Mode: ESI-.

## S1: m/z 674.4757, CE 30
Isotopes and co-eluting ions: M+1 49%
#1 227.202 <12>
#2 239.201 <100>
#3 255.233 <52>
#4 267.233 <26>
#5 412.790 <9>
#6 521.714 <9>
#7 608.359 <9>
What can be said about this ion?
Ion C36H69NO8P-, likely [M-H]- of C36H70NO8P; structure open. RT = 10.7 min

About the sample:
Instrument: Thermo Orbitrap ID-X Tribrid
Run type: pooled QC
Method: negative mode lipidomics, C18
Sample: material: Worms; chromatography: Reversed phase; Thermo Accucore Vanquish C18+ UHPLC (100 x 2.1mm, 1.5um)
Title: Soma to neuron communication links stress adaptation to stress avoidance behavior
